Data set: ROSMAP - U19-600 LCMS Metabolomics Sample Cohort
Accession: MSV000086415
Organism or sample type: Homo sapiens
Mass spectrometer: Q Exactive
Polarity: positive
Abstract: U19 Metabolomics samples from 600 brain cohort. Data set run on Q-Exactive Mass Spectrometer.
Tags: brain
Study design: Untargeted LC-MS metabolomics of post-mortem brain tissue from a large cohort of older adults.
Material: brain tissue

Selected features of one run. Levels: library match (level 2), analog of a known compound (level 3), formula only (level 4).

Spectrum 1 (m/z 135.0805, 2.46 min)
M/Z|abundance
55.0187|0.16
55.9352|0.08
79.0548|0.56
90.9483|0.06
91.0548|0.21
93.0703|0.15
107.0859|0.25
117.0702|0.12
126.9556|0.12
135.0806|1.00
Ion formula C9H11O+; adduct and structure open.
Peak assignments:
- m/z 55.0187 C3H3O+ (C6H8 lost)
- m/z 79.0548 C6H7+ (C3H4O lost)
- m/z 91.0548 C7H7+ (C2H4O lost)
- m/z 93.0703 C7H9+ (C2H2O lost)
- m/z 107.0859 C8H11+ (CO lost)
- m/z 117.0702 C9H9+ (H2O lost)
- m/z 135.0806 C9H11O+ precursor

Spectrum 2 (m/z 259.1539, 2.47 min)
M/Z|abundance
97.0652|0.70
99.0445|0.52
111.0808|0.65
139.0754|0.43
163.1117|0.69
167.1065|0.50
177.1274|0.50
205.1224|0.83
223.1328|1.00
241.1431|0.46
Ion formula C13H23O5+; adduct and structure open.
Peak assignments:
- m/z 97.0652 C6H9O+
- m/z 99.0445 C5H7O2+
- m/z 111.0808 C7H11O+
- m/z 139.0754 C8H11O2+
- m/z 163.1117 C11H15O+ (C2H8O4 lost)
- m/z 167.1065 C10H15O2+ (C3H8O3 lost)
- m/z 177.1274 C12H17O+ (CH6O4 lost)
- m/z 205.1224 C13H17O2+ (3 H2O lost)
- m/z 223.1328 C13H19O3+ (2 H2O lost)

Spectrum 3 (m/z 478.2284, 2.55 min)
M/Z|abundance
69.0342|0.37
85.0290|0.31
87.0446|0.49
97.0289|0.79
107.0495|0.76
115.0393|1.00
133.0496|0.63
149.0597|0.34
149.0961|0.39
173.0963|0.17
[M+NH4]+ of C21H32O11; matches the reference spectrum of CC(CCc1ccc(O)cc1)OC1OC(COC2OCC(O)(CO)C2O)C(O)C(O)C1O. Stereochemistry is not determined. (Lipids and lipid-like molecules > Fatty Acyls).
Peak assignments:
- m/z 69.0342 C4H5O+
- m/z 85.0290 C4H5O2+
- m/z 87.0446 C4H7O2+
- m/z 97.0289 C5H5O2+
- m/z 107.0495 C7H7O+
- m/z 115.0393 C5H7O3+
- m/z 133.0496 C5H9O4+
- m/z 149.0597 C9H9O2+
- m/z 149.0961 C10H13O+
- m/z 173.0963 C12H13O+

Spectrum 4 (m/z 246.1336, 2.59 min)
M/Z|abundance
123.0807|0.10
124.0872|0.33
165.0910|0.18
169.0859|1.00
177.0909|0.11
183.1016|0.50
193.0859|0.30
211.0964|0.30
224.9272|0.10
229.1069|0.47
Ion C11H20NO5+, likely [M+NH4]+ of C11H16O5; structure open.
Peak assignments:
- m/z 123.0807 C8H11O+
- m/z 165.0910 C10H13O2+ (CH7NO3 lost)
- m/z 169.0859 C9H13O3+ (C2H7NO2 lost)
- m/z 183.1016 C10H15O3+ (CH5NO2 lost)
- m/z 193.0859 C11H13O3+ (2 H2O + NH3 lost)
- m/z 211.0964 C11H15O4+ (H2O + NH3 lost)
- m/z 229.1069 C11H17O5+ (NH3 lost)

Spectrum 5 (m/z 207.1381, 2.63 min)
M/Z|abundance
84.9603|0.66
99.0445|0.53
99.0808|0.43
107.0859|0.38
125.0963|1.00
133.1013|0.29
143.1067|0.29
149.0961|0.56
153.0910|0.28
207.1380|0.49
Ion formula C13H19O2+; adduct and structure open.
Peak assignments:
- m/z 99.0445 C5H7O2+
- m/z 99.0808 C6H11O+
- m/z 107.0859 C8H11+
- m/z 125.0963 C8H13O+ (C5H6O lost)
- m/z 133.1013 C10H13+ (C3H6O2 lost)
- m/z 143.1067 C8H15O2+ (C5H4 lost)
- m/z 149.0961 C10H13O+ (C3H6O lost)
- m/z 153.0910 C9H13O2+ (C4H6 lost)
- m/z 207.1380 C13H19O2+ precursor
Candidates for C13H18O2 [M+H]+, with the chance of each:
- CC1=CCC2(O1)C(C)=CC(=O)CC2(C)C, p=0.06
- 3,5,5-trimethyl-4-[(E)-3-oxobut-1-enyl]cyclohex-3-en-1-one, CC(=O)C=CC1=C(C)CC(=O)CC1(C)C, p=0.05
- not listed, p=0.89

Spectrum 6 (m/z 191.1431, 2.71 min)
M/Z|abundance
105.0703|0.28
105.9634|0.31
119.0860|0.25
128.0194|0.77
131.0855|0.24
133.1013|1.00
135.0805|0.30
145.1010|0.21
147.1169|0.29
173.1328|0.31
Ion formula C13H19O+; adduct and structure open.
Peak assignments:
- m/z 105.0703 C8H9+ (C5H10O lost)
- m/z 119.0860 C9H11+ (C4H8O lost)
- m/z 131.0855 C10H11+ (C3H8O lost)
- m/z 133.1013 C10H13+ (C3H6O lost)
- m/z 135.0805 C9H11O+ (C4H8 lost)
- m/z 145.1010 C11H13+ (C2H6O lost)
- m/z 147.1169 C11H15+ (C2H4O lost)
- m/z 173.1328 C13H17+ (H2O lost)

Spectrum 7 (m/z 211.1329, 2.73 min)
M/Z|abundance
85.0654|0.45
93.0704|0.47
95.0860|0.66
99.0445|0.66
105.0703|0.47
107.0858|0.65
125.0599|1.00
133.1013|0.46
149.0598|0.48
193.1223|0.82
Ion formula C12H19O3+; adduct and structure open.
Peak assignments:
- m/z 85.0654 C5H9O+
- m/z 93.0704 C7H9+
- m/z 95.0860 C7H11+
- m/z 99.0445 C5H7O2+
- m/z 105.0703 C8H9+
- m/z 107.0858 C8H11+
- m/z 125.0599 C7H9O2+ (C5H10O lost)
- m/z 133.1013 C10H13+ (C2H6O3 lost)
- m/z 149.0598 C9H9O2+ (C3H10O lost)
- m/z 193.1223 C12H17O2+ (H2O lost)
Candidates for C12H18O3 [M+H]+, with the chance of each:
- Pestatheranone A, CCCC(=O)CCCC1=C(C)C(=O)OC1, p=0.15
- not listed, p=0.85

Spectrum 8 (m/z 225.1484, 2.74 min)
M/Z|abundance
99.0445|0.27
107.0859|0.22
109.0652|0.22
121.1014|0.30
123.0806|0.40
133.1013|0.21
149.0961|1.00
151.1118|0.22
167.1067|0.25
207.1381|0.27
Ion formula C13H21O3+; adduct and structure open.
Peak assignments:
- m/z 99.0445 C5H7O2+
- m/z 107.0859 C8H11+
- m/z 109.0652 C7H9O+
- m/z 121.1014 C9H13+
- m/z 123.0806 C8H11O+
- m/z 133.1013 C10H13+ (C3H8O3 lost)
- m/z 149.0961 C10H13O+ (C3H8O2 lost)
- m/z 151.1118 C10H15O+ (C3H6O2 lost)
- m/z 167.1067 C10H15O2+ (C3H6O lost)
- m/z 207.1381 C13H19O2+ (H2O lost)
